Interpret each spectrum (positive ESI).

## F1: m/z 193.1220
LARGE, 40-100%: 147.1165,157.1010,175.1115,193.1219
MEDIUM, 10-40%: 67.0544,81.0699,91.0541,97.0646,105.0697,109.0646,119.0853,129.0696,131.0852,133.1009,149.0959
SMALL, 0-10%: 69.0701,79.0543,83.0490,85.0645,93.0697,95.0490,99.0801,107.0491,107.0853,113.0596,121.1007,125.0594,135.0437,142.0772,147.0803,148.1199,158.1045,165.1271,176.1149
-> Ion formula C12H17O2+; adduct and structure open. RT 3.4 min.
Peaks:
- 193.1219 precursor
- 175.1115 C12H15O+
- 165.1271 C11H17O+
- 157.1010 C12H13+
- 149.0959 C10H13O+
- 147.1165 C11H15+
- 135.0437 C8H7O2+
- 133.1009 C10H13+
- 131.0852 C10H11+
- 129.0696 C10H9+
- 119.0853 C9H11+
- 113.0596 C6H9O2+
- 109.0646 C7H9O+
- 105.0697 C8H9+
- 97.0646 C6H9O+
- 95.0490 C6H7O+
- 93.0697 C7H9+
- 91.0541 C7H7+
- 81.0699 C6H9+
- 79.0543 C6H7+
- 69.0701 C5H9+
- 67.0544 C5H7+

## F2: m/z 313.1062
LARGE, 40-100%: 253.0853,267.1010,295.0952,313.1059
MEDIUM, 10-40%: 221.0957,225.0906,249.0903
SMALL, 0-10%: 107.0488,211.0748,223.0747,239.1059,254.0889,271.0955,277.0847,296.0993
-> Likely formula C18H16O5 ([M+H]+, ion C18H17O5+). RT 3.4 min.
Peaks:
- 313.1059 precursor
- 295.0952 C18H15O4+
- 277.0847 C18H13O3+
- 271.0955 C16H15O4+
- 267.1010 C17H15O3+
- 253.0853 C16H13O3+
- 249.0903 C17H13O2+
- 225.0906 C15H13O2+
- 221.0957 C16H13O+
- 107.0488 C7H7O+

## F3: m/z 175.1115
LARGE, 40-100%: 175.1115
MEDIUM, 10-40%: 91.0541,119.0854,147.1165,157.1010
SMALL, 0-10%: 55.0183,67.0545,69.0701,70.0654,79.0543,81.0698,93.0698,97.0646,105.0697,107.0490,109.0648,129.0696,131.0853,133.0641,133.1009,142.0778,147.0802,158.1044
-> Ion formula C12H15O+; adduct and structure open. Possibly formed in the source. RT 3.4 min.
Peaks:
- 175.1115 precursor
- 157.1010 C12H13+
- 147.1165 C11H15+
- 147.0802 C10H11O+
- 133.1009 C10H13+
- 133.0641 C9H9O+
- 131.0853 C10H11+
- 129.0696 C10H9+
- 119.0854 C9H11+
- 109.0648 C7H9O+
- 105.0697 C8H9+
- 97.0646 C6H9O+
- 93.0698 C7H9+
- 91.0541 C7H7+
- 81.0698 C6H9+
- 79.0543 C6H7+
- 69.0701 C5H9+
- 67.0545 C5H7+
- 55.0183 C3H3O+

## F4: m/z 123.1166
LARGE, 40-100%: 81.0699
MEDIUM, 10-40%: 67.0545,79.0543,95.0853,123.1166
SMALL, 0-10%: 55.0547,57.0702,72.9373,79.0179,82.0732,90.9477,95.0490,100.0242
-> Ion formula C9H15+; adduct and structure open. RT 3.4 min.
Peaks:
- 123.1166 precursor
- 95.0853 C7H11+
- 81.0699 C6H9+
- 79.0543 C6H7+
- 67.0545 C5H7+

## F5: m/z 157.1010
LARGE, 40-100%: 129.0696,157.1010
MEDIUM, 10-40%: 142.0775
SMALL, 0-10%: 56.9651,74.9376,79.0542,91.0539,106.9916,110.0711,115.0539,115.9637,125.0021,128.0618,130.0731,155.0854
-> Ion formula C12H13+; adduct and structure open. RT 3.4 min.
Peaks:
- 157.1010 precursor
- 142.0775 C11H10+•
- 129.0696 C10H9+
- 115.0539 C9H7+
- 91.0539 C7H7+

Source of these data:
Species: Mus musculus
Acquired on: Q Exactive
Preparation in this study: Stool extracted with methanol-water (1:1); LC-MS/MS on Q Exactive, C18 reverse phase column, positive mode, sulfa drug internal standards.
Extract: methanol-water (1:1)
Method: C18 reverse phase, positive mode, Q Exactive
Latitude and longitude as deposited: 42.06 N, 87.67 W
Strain: C57BL/6N
Time: necropsy
Material: stool
Treatment: MV
Sleep: ad libitum
Study: ONR Primary - Stool
